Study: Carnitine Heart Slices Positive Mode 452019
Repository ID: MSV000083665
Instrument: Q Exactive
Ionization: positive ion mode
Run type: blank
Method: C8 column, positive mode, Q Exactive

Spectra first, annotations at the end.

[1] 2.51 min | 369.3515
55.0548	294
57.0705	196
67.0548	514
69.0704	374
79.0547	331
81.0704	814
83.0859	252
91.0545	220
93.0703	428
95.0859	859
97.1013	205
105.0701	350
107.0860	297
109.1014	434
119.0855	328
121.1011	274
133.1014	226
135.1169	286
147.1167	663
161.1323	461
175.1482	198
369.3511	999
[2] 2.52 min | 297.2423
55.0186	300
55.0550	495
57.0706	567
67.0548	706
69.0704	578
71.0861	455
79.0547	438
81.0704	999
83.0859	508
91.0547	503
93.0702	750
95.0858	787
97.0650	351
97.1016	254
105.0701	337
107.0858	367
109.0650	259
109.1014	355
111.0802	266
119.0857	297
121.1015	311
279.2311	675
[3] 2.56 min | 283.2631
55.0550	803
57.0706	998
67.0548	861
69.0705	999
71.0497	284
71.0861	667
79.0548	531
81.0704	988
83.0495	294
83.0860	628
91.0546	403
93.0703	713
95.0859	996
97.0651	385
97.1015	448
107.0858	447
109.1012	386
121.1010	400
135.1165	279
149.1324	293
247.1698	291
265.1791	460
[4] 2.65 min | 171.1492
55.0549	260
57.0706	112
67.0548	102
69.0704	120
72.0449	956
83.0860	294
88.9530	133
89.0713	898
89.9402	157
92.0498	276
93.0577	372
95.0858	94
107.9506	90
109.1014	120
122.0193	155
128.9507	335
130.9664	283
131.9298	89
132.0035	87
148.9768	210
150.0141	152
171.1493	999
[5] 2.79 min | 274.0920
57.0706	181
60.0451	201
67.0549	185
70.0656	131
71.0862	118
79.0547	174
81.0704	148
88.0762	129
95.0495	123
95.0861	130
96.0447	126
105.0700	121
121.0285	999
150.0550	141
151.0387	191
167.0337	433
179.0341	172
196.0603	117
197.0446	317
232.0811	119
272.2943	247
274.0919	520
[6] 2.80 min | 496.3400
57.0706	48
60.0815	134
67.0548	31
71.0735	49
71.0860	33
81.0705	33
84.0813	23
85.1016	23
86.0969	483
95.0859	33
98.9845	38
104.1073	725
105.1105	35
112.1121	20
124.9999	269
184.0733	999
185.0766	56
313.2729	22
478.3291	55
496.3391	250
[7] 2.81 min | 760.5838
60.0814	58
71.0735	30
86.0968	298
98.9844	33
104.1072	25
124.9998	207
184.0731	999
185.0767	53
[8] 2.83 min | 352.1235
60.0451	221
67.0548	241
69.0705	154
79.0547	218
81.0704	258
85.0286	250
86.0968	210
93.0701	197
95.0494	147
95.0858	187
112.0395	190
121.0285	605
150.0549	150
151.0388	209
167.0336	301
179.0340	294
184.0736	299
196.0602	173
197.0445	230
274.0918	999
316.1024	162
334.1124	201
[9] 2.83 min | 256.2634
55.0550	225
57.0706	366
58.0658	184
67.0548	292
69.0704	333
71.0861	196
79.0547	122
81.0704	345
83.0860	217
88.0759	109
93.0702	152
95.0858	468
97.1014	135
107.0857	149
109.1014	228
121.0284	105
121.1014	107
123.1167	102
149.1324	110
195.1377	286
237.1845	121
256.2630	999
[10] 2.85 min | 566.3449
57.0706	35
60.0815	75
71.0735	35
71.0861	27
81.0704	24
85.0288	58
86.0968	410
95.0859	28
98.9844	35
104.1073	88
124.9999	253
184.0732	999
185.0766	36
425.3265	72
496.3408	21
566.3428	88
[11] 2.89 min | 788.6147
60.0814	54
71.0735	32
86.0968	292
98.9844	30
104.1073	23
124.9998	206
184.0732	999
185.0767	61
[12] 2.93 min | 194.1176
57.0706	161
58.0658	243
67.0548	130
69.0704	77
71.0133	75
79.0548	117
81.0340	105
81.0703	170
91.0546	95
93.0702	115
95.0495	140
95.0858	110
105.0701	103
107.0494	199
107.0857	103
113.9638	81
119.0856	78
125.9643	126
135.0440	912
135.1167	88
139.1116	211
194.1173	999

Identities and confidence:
1 (369.3515): Fragment formulas: 147.1167 C11H15+, 95.0859 C7H11+, 81.0704 C6H9+. The ion is C27H45+. Class: Steroids and steroid derivatives.
2 (297.2423): Fragments: 95.0858 C7H11+, 93.0702 C7H9+, 81.0704 C6H9+, 67.0548 C5H7+. The ion is C18H33O3+.
3 (283.2631): Level 3: C18H34O2 | [M+H]+ | FA 18:1 or isomer. Compound class: fatty acid.
4 (171.1492): Ion C9H19N2O+, likely [M+H]+ of C9H18N2O; structure open.
5 (274.0920): The ion is C11H16NO7+. Possibly formed in the source.
6 (496.3400): Fragments: 184.0733 C5H15NO4P+, 104.1073 C5H14NO+. Fragments are those of a lysophosphatidylcholine. Mass fits LPC 16:0, C24H50NO7P, as [M+H]+.
7 (760.5838): Peaks explained: 184.0731 C5H15NO4P+, 124.9998 C2H6O4P+, 86.0968 C5H12N+. phosphatidylcholine; PC 34:1; C42H82NO8P; [M+H]+. Only the total of carbons and double bonds is known.
8 (352.1235): Fragments: 274.0918 C11H16NO7+, 121.0285 C7H5O2+. The ion is C13H22NO10+.
9 (256.2634): The ion is C16H34NO+.
10 (566.3449): The ion is C27H53NO9P+. Class: Glycerophospholipids.
11 (788.6147): PC 36:1, C44H86NO8P, [M+H]+; phosphatidylcholine by its class-specific fragments. Sum composition; the individual chains are not resolved.
12 (194.1176): The ion is C11H16NO2+.
Structure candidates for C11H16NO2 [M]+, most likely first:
- (4-carboxyphenyl)methyl-trimethylazanium, C[N+](C)(C)Cc1ccc(C(=O)O)cc1 36%
- something else 64%
